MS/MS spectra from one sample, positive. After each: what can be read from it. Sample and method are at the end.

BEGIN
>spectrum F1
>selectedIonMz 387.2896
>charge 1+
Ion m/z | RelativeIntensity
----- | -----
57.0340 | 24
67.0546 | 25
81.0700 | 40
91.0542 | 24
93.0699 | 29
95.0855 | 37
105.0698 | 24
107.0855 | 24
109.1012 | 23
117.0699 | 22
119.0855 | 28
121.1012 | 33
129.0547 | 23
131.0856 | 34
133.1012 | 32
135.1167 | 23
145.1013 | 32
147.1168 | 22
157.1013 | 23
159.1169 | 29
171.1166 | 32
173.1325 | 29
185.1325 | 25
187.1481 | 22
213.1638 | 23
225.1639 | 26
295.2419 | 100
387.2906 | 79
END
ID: The ion is C25H39O3+. It comes off at 437 s.
Peak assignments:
- 57.0340 C3H5O+
- 67.0546 C5H7+
- 81.0700 C6H9+
- 91.0542 C7H7+
- 93.0699 C7H9+
- 95.0855 C7H11+
- 105.0698 C8H9+
- 107.0855 C8H11+
- 109.1012 C8H13+
- 117.0699 C9H9+
- 119.0855 C9H11+
- 121.1012 C9H13+
- 129.0547 C6H9O3+
- 131.0856 C10H11+
- 133.1012 C10H13+
- 135.1167 C10H15+
- 145.1013 C11H13+
- 147.1168 C11H15+
- 157.1013 C12H13+
- 159.1169 C12H15+
- 171.1166 C13H15+
- 173.1325 C13H17+
- 185.1325 C14H17+
- 187.1481 C14H19+
- 213.1638 C16H21+
- 225.1639 C17H21+
- 295.2419 C22H31+ (C3H8O3 lost)
- 387.2906 C25H39O3+ precursor

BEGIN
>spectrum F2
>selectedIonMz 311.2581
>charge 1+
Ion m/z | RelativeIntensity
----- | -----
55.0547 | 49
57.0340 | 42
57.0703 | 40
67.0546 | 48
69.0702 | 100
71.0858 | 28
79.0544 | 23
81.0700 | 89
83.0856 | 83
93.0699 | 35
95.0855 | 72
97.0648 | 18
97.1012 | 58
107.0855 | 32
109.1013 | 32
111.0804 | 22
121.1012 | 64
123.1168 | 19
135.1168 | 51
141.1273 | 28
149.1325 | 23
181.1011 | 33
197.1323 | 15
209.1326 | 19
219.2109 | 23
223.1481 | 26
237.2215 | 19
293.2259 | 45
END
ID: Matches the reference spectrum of MG 16:1: C19H36O4, ion [M+H-H2O]+. It comes off at 438 s.
Peak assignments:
- 55.0547 C4H7+
- 57.0340 C3H5O+
- 57.0703 C4H9+
- 67.0546 C5H7+
- 69.0702 C5H9+
- 71.0858 C5H11+
- 79.0544 C6H7+
- 81.0700 C6H9+
- 83.0856 C6H11+
- 93.0699 C7H9+
- 95.0855 C7H11+
- 97.0648 C6H9O+
- 97.1012 C7H13+
- 107.0855 C8H11+
- 109.1013 C8H13+
- 111.0804 C7H11O+
- 121.1012 C9H13+
- 123.1168 C9H15+
- 135.1168 C10H15+
- 141.1273 C9H17O+
- 149.1325 C11H17+
- 219.2109 C16H27+ (C3H8O3 lost)
- 237.2215 C16H29O+ (C3H6O2 lost)

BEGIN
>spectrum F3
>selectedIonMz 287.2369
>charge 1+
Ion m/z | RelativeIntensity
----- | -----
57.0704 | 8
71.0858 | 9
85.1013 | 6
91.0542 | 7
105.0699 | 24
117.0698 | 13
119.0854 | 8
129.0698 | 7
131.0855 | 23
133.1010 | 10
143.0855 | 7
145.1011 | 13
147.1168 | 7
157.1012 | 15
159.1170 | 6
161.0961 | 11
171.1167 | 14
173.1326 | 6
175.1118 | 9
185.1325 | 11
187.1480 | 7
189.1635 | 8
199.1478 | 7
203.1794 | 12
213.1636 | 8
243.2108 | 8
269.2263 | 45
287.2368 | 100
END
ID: The ion is C20H31O+. It comes off at 441 s.
Peak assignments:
- 57.0704 C4H9+
- 71.0858 C5H11+
- 85.1013 C6H13+
- 91.0542 C7H7+
- 105.0699 C8H9+
- 117.0698 C9H9+
- 119.0854 C9H11+
- 129.0698 C10H9+
- 131.0855 C10H11+
- 133.1010 C10H13+
- 143.0855 C11H11+
- 145.1011 C11H13+
- 147.1168 C11H15+
- 157.1012 C12H13+
- 159.1170 C12H15+
- 161.0961 C11H13O+
- 171.1167 C13H15+
- 173.1326 C13H17+
- 175.1118 C12H15O+
- 185.1325 C14H17+
- 187.1480 C14H19+
- 189.1635 C14H21+ (C6H10O lost)
- 199.1478 C15H19+ (C5H12O lost)
- 203.1794 C15H23+ (C5H8O lost)
- 213.1636 C16H21+ (C4H10O lost)
- 243.2108 C18H27+ (C2H4O lost)
- 269.2263 C20H29+ (H2O lost)
- 287.2368 C20H31O+ precursor

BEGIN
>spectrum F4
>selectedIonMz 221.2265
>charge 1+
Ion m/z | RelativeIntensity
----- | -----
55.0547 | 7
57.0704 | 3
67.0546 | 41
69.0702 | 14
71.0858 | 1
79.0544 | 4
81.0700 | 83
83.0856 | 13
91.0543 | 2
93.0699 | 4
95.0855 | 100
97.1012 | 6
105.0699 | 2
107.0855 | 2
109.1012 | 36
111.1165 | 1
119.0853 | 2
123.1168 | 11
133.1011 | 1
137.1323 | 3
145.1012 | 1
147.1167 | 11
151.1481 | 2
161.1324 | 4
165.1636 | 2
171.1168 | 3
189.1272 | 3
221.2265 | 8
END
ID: The ion is C16H29+. It comes off at 443 s.
Peak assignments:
- 55.0547 C4H7+
- 67.0546 C5H7+
- 69.0702 C5H9+
- 79.0544 C6H7+
- 81.0700 C6H9+
- 83.0856 C6H11+
- 93.0699 C7H9+
- 95.0855 C7H11+
- 97.1012 C7H13+
- 109.1012 C8H13+
- 123.1168 C9H15+ (C7H14 lost)
- 221.2265 C16H29+ precursor

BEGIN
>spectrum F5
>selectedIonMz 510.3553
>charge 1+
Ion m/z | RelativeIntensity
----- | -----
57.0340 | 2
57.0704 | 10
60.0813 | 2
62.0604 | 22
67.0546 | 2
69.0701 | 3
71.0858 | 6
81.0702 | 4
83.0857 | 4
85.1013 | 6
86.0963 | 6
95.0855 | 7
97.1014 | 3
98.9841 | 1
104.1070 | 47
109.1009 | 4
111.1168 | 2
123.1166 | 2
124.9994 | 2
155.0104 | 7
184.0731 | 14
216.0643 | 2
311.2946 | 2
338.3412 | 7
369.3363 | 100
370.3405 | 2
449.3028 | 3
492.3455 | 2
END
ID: The ion is C25H53NO7P+. Likely class: Glycerophospholipids. It comes off at 444 s.
Peak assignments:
- 57.0704 C4H9+
- 62.0604 C2H8NO+
- 71.0858 C5H11+
- 83.0857 C6H11+
- 85.1013 C6H13+
- 86.0963 C5H12N+
- 95.0855 C7H11+
- 104.1070 C5H14NO+
- 109.1009 C8H13+
- 155.0104 C3H8O5P+
- 184.0731 C5H15NO4P+
- 338.3412 C22H44NO+
- 369.3363 C23H45O3+

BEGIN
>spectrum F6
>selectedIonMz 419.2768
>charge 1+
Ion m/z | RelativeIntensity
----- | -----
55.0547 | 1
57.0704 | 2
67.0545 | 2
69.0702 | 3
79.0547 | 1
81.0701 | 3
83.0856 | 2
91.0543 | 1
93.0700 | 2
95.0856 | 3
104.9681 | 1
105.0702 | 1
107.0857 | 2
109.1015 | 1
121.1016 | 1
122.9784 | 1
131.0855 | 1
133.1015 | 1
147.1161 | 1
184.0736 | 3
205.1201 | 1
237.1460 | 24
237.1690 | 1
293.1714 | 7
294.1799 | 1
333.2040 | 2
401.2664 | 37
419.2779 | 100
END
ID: Likely formula C23H40O5 ([M+Na]+, ion C23H40NaO5+). It comes off at 448 s.
Candidates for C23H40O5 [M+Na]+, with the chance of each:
- CCCCC(O)C(C)(C)C=CC1C(O)CC(=O)C1CCCCCCC(=O)OC 6%
- CCC=C(C)CC(C)C(=O)C(C)C1(O)OC(C(C)C(=O)CC)C(C)C(O)C1C 3%
- CCCCC(C)(O)CC=CC1CCC(=O)C1CCCCCCC(=O)C(O)OC 3%
- not listed 88%
Peak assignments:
- 57.0704 C4H9+
- 67.0545 C5H7+
- 69.0702 C5H9+
- 81.0701 C6H9+
- 83.0856 C6H11+
- 93.0700 C7H9+
- 95.0856 C7H11+
- 107.0857 C8H11+
- 237.1460 C12H22NaO3+
- 293.1714 C15H26NaO4+
- 333.2040 C18H30NaO4+ (C5H10O lost)
- 401.2664 C23H38NaO4+ (H2O lost)
- 419.2779 C23H40NaO5+ precursor

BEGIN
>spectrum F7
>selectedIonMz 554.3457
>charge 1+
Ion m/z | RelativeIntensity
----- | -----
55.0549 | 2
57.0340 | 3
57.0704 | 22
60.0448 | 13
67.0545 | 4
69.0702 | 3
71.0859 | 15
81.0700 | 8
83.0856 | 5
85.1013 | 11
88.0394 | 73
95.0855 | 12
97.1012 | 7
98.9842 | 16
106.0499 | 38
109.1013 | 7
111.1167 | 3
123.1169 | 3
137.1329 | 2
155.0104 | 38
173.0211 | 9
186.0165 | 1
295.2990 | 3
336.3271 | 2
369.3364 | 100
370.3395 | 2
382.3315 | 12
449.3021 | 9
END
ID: [M+H]+ of LPS 20:0, C26H52NO9P. It comes off at 449 s.
Peak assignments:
- 57.0704 C4H9+
- 60.0448 C2H6NO+
- 67.0545 C5H7+
- 71.0859 C5H11+
- 81.0700 C6H9+
- 83.0856 C6H11+
- 85.1013 C6H13+
- 88.0394 C3H6NO2+
- 95.0855 C7H11+
- 97.1012 C7H13+
- 98.9842 H4O4P+
- 106.0499 C3H8NO3+
- 109.1013 C8H13+
- 155.0104 C3H8O5P+
- 173.0211 C3H10O6P+
- 369.3364 C23H45O3+
- 382.3315 C23H44NO3+
- 449.3021 C23H46O6P+

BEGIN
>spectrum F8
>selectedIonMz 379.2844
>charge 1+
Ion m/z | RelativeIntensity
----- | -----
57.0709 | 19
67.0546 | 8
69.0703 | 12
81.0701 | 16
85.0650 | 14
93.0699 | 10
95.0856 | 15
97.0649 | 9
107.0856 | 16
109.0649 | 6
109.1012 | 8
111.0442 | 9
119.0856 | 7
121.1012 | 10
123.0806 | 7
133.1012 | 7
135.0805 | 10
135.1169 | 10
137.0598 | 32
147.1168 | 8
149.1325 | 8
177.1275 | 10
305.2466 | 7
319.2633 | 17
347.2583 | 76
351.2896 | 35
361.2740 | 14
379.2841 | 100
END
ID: The ion is C23H39O4+. It comes off at 452 s.
Peak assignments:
- 67.0546 C5H7+
- 69.0703 C5H9+
- 81.0701 C6H9+
- 85.0650 C5H9O+
- 93.0699 C7H9+
- 95.0856 C7H11+
- 97.0649 C6H9O+
- 107.0856 C8H11+
- 109.0649 C7H9O+
- 109.1012 C8H13+
- 111.0442 C6H7O2+
- 119.0856 C9H11+
- 121.1012 C9H13+
- 123.0806 C8H11O+
- 133.1012 C10H13+
- 135.0805 C9H11O+
- 135.1169 C10H15+
- 137.0598 C8H9O2+
- 147.1168 C11H15+
- 149.1325 C11H17+
- 177.1275 C12H17O+
- 305.2466 C20H33O2+ (C3H6O2 lost)
- 319.2633 C21H35O2+ (C2H4O2 lost)
- 347.2583 C22H35O3+ (CH4O lost)
- 351.2896 C22H39O3+ (CO lost)
- 361.2740 C23H37O3+ (H2O lost)
- 379.2841 C23H39O4+ precursor

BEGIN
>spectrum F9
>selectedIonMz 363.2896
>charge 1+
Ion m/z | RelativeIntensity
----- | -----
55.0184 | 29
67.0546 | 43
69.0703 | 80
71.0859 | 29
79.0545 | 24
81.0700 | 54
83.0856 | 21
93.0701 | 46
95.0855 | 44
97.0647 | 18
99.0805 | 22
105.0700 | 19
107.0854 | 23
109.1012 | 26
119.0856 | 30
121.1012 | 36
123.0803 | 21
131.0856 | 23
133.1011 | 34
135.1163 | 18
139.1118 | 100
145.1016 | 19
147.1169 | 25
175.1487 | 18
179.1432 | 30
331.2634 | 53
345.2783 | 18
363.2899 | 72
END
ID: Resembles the [M+H]+ spectrum of FA 18:3;O (m/z 295.2268); the precursor differs by +C5H8. Formula C23H38O3, [M+H]+. The link is tentative. It comes off at 453 s.
Peak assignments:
- 67.0546 C5H7+
- 69.0703 C5H9+
- 71.0859 C5H11+
- 79.0545 C6H7+
- 81.0700 C6H9+
- 83.0856 C6H11+
- 93.0701 C7H9+
- 95.0855 C7H11+
- 97.0647 C6H9O+
- 99.0805 C6H11O+
- 105.0700 C8H9+
- 107.0854 C8H11+
- 109.1012 C8H13+
- 119.0856 C9H11+
- 121.1012 C9H13+
- 123.0803 C8H11O+
- 131.0856 C10H11+
- 133.1011 C10H13+
- 135.1163 C10H15+
- 139.1118 C9H15O+
- 145.1016 C11H13+
- 147.1169 C11H15+
- 175.1487 C13H19+
- 179.1432 C12H19O+
- 345.2783 C23H37O2+ (H2O lost)
- 363.2899 C23H39O3+ precursor

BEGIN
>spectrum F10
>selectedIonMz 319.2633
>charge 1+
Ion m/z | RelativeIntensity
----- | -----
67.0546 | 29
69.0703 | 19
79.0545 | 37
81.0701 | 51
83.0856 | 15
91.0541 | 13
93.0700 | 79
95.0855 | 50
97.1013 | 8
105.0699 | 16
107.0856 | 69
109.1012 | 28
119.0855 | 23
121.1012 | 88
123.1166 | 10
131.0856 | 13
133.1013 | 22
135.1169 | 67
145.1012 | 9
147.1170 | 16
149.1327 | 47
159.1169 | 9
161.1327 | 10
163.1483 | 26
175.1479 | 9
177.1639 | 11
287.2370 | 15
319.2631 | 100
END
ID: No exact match. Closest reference: FA 18:3;O ([M+H-H2O]+ 277.2162), shifted by +42.0470 (+C3H6). Ion formula C21H35O2+. Most simply C3H6 more (longer chain), position undetermined. Possibly an in-source product of F8. It comes off at 454 s.
Peak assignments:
- 67.0546 C5H7+
- 69.0703 C5H9+
- 79.0545 C6H7+
- 81.0701 C6H9+
- 83.0856 C6H11+
- 91.0541 C7H7+
- 93.0700 C7H9+
- 95.0855 C7H11+
- 97.1013 C7H13+
- 105.0699 C8H9+
- 107.0856 C8H11+
- 109.1012 C8H13+
- 119.0855 C9H11+
- 121.1012 C9H13+
- 123.1166 C9H15+
- 131.0856 C10H11+
- 133.1013 C10H13+
- 135.1169 C10H15+
- 145.1012 C11H13+
- 147.1170 C11H15+
- 149.1327 C11H17+
- 159.1169 C12H15+
- 161.1327 C12H17+
- 163.1483 C12H19+
- 175.1479 C13H19+
- 177.1639 C13H21+
- 319.2631 C21H35O2+ precursor

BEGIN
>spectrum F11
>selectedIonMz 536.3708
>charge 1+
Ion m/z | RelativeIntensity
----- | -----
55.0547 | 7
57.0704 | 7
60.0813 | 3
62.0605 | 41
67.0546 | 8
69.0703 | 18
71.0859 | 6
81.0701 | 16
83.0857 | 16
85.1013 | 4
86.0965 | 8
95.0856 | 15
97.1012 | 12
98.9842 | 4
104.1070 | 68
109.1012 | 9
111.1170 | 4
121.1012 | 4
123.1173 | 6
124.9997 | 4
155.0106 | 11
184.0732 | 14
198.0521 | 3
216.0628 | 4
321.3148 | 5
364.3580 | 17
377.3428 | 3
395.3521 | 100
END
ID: The ion is C27H55NO7P+. Likely class: Glycerophospholipids. It comes off at 456 s.
Peak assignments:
- 55.0547 C4H7+
- 57.0704 C4H9+
- 62.0605 C2H8NO+
- 67.0546 C5H7+
- 69.0703 C5H9+
- 71.0859 C5H11+
- 81.0701 C6H9+
- 83.0857 C6H11+
- 86.0965 C5H12N+
- 95.0856 C7H11+
- 97.1012 C7H13+
- 98.9842 H4O4P+
- 104.1070 C5H14NO+
- 109.1012 C8H13+
- 111.1170 C8H15+
- 123.1173 C9H15+
- 124.9997 C2H6O4P+
- 155.0106 C3H8O5P+
- 184.0732 C5H15NO4P+
- 321.3148 C22H41O+
- 364.3580 C24H46NO+
- 395.3521 C25H47O3+

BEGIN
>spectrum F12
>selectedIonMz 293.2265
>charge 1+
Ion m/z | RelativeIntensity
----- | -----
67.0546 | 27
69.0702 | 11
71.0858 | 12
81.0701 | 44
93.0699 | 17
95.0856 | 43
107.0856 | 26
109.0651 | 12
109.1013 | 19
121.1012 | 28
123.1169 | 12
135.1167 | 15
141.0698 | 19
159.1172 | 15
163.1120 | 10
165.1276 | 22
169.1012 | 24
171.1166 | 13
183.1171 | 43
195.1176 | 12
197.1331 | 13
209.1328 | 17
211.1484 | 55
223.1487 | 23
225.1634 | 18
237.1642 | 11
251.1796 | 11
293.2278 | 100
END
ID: The ion is C22H29+. It comes off at 456 s.
Peak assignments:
- 67.0546 C5H7+
- 69.0702 C5H9+
- 71.0858 C5H11+
- 81.0701 C6H9+
- 93.0699 C7H9+
- 95.0856 C7H11+
- 107.0856 C8H11+
- 109.1013 C8H13+
- 121.1012 C9H13+
- 123.1169 C9H15+
- 135.1167 C10H15+
- 141.0698 C11H9+
- 159.1172 C12H15+
- 169.1012 C13H13+
- 171.1166 C13H15+
- 183.1171 C14H15+
- 195.1176 C15H15+ (C7H14 lost)
- 197.1331 C15H17+ (C7H12 lost)
- 209.1328 C16H17+ (C6H12 lost)
- 211.1484 C16H19+ (C6H10 lost)
- 223.1487 C17H19+ (C5H10 lost)
- 225.1634 C17H21+ (C5H8 lost)
- 237.1642 C18H21+ (C4H8 lost)
- 251.1796 C19H23+ (C3H6 lost)
- 293.2278 C22H29+ precursor

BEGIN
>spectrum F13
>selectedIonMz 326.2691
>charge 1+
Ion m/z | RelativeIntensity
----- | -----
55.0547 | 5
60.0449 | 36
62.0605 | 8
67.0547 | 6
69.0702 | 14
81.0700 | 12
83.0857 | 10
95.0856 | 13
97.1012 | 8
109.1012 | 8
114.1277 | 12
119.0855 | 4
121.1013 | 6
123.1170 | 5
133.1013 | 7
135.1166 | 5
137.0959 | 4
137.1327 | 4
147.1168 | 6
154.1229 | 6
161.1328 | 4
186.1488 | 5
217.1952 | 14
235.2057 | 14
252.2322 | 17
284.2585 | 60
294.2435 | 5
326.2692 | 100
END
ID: The ion is C19H36NO3+. It comes off at 457 s.
Peak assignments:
- 55.0547 C4H7+
- 60.0449 C2H6NO+
- 62.0605 C2H8NO+
- 67.0547 C5H7+
- 69.0702 C5H9+
- 81.0700 C6H9+
- 83.0857 C6H11+
- 95.0856 C7H11+
- 97.1012 C7H13+
- 109.1012 C8H13+
- 114.1277 C7H16N+
- 119.0855 C9H11+
- 121.1013 C9H13+
- 123.1170 C9H15+
- 133.1013 C10H13+
- 135.1166 C10H15+
- 137.0959 C9H13O+
- 137.1327 C10H17+
- 147.1168 C11H15+
- 154.1229 C9H16NO+
- 161.1328 C12H17+
- 186.1488 C10H20NO2+
- 217.1952 C16H25+
- 235.2057 C16H27O+ (C3H9NO2 lost)
- 252.2322 C16H30NO+ (C3H6O2 lost)
- 284.2585 C17H34NO2+ (C2H2O lost)
- 294.2435 C18H32NO2+ (CH4O lost)
- 326.2692 C19H36NO3+ precursor

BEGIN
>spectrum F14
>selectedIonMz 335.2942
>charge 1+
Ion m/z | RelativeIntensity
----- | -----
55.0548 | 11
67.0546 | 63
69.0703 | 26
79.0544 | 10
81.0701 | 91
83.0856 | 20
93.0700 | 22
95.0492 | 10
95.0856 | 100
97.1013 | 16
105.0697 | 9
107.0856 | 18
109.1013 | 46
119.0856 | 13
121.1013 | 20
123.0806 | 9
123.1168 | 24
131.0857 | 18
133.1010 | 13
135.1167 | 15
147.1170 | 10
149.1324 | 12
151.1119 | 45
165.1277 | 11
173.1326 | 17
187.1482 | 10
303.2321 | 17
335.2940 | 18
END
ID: Level 3: related to FA 18:3 methyl ester, with +C3H6 (+42.0470 Da). Ion C22H39O2+, neutral C22H38O2. Suggests C3H6 more (longer chain). It comes off at 459 s.
Peak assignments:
- 55.0548 C4H7+
- 67.0546 C5H7+
- 69.0703 C5H9+
- 79.0544 C6H7+
- 81.0701 C6H9+
- 83.0856 C6H11+
- 93.0700 C7H9+
- 95.0492 C6H7O+
- 95.0856 C7H11+
- 97.1013 C7H13+
- 105.0697 C8H9+
- 107.0856 C8H11+
- 109.1013 C8H13+
- 119.0856 C9H11+
- 121.1013 C9H13+
- 123.0806 C8H11O+
- 123.1168 C9H15+
- 131.0857 C10H11+
- 133.1010 C10H13+
- 135.1167 C10H15+
- 147.1170 C11H15+
- 149.1324 C11H17+
- 151.1119 C10H15O+
- 165.1277 C11H17O+
- 173.1326 C13H17+
- 335.2940 C22H39O2+ precursor

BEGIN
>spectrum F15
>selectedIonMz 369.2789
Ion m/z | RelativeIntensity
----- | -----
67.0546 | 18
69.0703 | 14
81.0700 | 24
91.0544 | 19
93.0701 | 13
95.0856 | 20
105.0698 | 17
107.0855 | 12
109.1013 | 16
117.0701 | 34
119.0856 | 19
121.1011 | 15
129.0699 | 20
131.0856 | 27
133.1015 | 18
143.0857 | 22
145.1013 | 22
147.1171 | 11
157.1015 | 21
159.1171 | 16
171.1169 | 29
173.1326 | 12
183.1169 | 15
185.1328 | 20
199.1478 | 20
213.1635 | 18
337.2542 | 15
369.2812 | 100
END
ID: No annotation. It comes off at 459 s.

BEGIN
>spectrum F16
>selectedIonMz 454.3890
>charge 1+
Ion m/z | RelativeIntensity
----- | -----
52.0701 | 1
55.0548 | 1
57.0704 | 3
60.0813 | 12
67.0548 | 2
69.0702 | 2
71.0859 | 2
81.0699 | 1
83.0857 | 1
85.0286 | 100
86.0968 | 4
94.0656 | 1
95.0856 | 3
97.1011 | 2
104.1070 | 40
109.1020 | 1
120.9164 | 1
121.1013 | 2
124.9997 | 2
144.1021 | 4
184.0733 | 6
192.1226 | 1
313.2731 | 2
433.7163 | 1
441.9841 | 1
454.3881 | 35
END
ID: The ion is C27H52NO4+. Likely class: Fatty Acyls. It comes off at 460 s.
Peak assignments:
- 60.0813 C3H10N+
- 85.0286 C4H5O2+
- 86.0968 C5H12N+
- 104.1070 C5H14NO+
- 454.3881 C27H52NO4+ precursor

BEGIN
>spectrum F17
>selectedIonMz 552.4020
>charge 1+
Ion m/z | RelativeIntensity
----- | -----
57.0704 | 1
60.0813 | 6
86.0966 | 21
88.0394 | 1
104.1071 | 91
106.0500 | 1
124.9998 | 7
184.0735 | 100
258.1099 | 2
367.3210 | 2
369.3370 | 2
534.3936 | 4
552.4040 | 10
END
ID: LPC 20:0, C28H58NO7P, [M+H]+; lysophosphatidylcholine by its class-specific fragments. The spectrum gives chain length, not branching or attachment site. It comes off at 462 s.
Peak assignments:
- 60.0813 C3H10N+
- 86.0966 C5H12N+
- 104.1071 C5H14NO+
- 124.9998 C2H6O4P+
- 184.0735 C5H15NO4P+
- 552.4040 C28H59NO7P+ precursor

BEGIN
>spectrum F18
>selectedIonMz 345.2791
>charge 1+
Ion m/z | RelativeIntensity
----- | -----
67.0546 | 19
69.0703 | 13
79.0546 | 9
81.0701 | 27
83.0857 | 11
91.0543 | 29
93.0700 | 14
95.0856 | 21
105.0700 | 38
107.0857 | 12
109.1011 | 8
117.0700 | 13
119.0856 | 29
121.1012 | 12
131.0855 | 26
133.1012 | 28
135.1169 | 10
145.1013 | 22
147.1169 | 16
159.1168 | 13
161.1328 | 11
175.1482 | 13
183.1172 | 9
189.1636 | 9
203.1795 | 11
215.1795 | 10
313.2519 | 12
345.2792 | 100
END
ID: The ion is C23H37O2+. It comes off at 465 s.
Peak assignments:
- 67.0546 C5H7+
- 69.0703 C5H9+
- 79.0546 C6H7+
- 81.0701 C6H9+
- 83.0857 C6H11+
- 91.0543 C7H7+
- 93.0700 C7H9+
- 95.0856 C7H11+
- 105.0700 C8H9+
- 107.0857 C8H11+
- 109.1011 C8H13+
- 117.0700 C9H9+
- 119.0856 C9H11+
- 121.1012 C9H13+
- 131.0855 C10H11+
- 133.1012 C10H13+
- 135.1169 C10H15+
- 145.1013 C11H13+
- 147.1169 C11H15+
- 159.1168 C12H15+
- 161.1328 C12H17+
- 175.1482 C13H19+
- 183.1172 C14H15+
- 189.1636 C14H21+
- 203.1795 C15H23+
- 215.1795 C16H23+
- 313.2519 C22H33O+ (CH4O lost)
- 345.2792 C23H37O2+ precursor

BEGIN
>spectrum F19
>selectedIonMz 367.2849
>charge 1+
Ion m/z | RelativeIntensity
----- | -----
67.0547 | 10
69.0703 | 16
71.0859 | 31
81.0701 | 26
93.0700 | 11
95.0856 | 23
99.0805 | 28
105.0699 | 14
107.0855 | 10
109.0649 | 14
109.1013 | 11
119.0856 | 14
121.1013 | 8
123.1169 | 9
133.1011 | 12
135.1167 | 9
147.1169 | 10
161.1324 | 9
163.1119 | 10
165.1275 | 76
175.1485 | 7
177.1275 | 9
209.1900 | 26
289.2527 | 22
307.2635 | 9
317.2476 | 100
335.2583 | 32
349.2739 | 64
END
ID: The ion is C22H39O4+. It comes off at 465 s.
Peak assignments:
- 67.0547 C5H7+
- 69.0703 C5H9+
- 71.0859 C5H11+
- 81.0701 C6H9+
- 93.0700 C7H9+
- 95.0856 C7H11+
- 99.0805 C6H11O+
- 105.0699 C8H9+
- 107.0855 C8H11+
- 109.0649 C7H9O+
- 109.1013 C8H13+
- 119.0856 C9H11+
- 121.1013 C9H13+
- 123.1169 C9H15+
- 133.1011 C10H13+
- 135.1167 C10H15+
- 147.1169 C11H15+
- 161.1324 C12H17+
- 163.1119 C11H15O+
- 165.1275 C11H17O+
- 175.1485 C13H19+
- 177.1275 C12H17O+
- 209.1900 C14H25O+
- 289.2527 C20H33O+ (C2H6O3 lost)
- 307.2635 C20H35O2+ (C2H4O2 lost)
- 317.2476 C21H33O2+ (CH6O2 lost)
- 335.2583 C21H35O3+ (CH4O lost)
- 349.2739 C22H37O3+ (H2O lost)

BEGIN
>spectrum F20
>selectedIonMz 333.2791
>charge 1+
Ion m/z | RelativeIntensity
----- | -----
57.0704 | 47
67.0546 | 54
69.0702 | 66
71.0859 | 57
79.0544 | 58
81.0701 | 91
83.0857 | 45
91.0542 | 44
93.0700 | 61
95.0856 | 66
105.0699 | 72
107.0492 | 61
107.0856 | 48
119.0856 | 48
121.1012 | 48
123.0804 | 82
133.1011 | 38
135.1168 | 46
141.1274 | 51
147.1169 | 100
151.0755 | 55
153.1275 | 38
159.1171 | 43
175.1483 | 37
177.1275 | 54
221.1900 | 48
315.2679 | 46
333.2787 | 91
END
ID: The ion is C22H37O2+. It comes off at 465 s.
Peak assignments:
- 57.0704 C4H9+
- 67.0546 C5H7+
- 69.0702 C5H9+
- 71.0859 C5H11+
- 79.0544 C6H7+
- 81.0701 C6H9+
- 83.0857 C6H11+
- 91.0542 C7H7+
- 93.0700 C7H9+
- 95.0856 C7H11+
- 105.0699 C8H9+
- 107.0492 C7H7O+
- 107.0856 C8H11+
- 119.0856 C9H11+
- 121.1012 C9H13+
- 123.0804 C8H11O+
- 133.1011 C10H13+
- 135.1168 C10H15+
- 141.1274 C9H17O+
- 147.1169 C11H15+
- 151.0755 C9H11O2+
- 153.1275 C10H17O+
- 159.1171 C12H15+
- 175.1483 C13H19+
- 177.1275 C12H17O+
- 221.1900 C15H25O+
- 315.2679 C22H35O+ (H2O lost)
- 333.2787 C22H37O2+ precursor

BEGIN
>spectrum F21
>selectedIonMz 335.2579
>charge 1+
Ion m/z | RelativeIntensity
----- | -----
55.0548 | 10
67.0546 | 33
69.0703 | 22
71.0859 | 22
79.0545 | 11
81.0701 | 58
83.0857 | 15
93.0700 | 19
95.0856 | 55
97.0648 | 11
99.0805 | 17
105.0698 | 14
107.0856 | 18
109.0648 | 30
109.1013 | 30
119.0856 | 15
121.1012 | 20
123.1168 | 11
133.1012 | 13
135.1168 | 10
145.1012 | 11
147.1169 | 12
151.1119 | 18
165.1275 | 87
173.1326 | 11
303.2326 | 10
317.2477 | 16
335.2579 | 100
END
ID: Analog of FA 18:3 methyl ester; mass difference +42.0106, +C2H2O. That gives C21H34O3 ([M+H]+). Treat the relationship as a lead only. May be an in-source fragment of F19. It comes off at 466 s.
Peak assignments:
- 55.0548 C4H7+
- 67.0546 C5H7+
- 69.0703 C5H9+
- 71.0859 C5H11+
- 79.0545 C6H7+
- 81.0701 C6H9+
- 83.0857 C6H11+
- 93.0700 C7H9+
- 95.0856 C7H11+
- 97.0648 C6H9O+
- 99.0805 C6H11O+
- 105.0698 C8H9+
- 107.0856 C8H11+
- 109.0648 C7H9O+
- 109.1013 C8H13+
- 119.0856 C9H11+
- 121.1012 C9H13+
- 123.1168 C9H15+
- 133.1012 C10H13+
- 135.1168 C10H15+
- 145.1012 C11H13+
- 147.1169 C11H15+
- 151.1119 C10H15O+
- 165.1275 C11H17O+
- 173.1326 C13H17+
- 303.2326 C20H31O2+ (CH4O lost)
- 335.2579 C21H35O3+ precursor

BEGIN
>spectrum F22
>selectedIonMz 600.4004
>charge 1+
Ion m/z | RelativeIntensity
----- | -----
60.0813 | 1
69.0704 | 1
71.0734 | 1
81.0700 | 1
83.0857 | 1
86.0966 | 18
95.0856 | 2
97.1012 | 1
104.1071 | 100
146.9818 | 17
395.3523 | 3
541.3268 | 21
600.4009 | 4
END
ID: [M+Na]+ of LPC 22:1, C30H60NO7P. It comes off at 467 s.
Peak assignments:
- 86.0966 C5H12N+
- 104.1071 C5H14NO+
- 146.9818 C2H5NaO4P+
- 541.3268 C27H51NaO7P+ (C3H9N lost)
- 600.4009 C30H60NNaO7P+ precursor

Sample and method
Source given for the study: environmental samples
Instrument: Q Exactive
Preparation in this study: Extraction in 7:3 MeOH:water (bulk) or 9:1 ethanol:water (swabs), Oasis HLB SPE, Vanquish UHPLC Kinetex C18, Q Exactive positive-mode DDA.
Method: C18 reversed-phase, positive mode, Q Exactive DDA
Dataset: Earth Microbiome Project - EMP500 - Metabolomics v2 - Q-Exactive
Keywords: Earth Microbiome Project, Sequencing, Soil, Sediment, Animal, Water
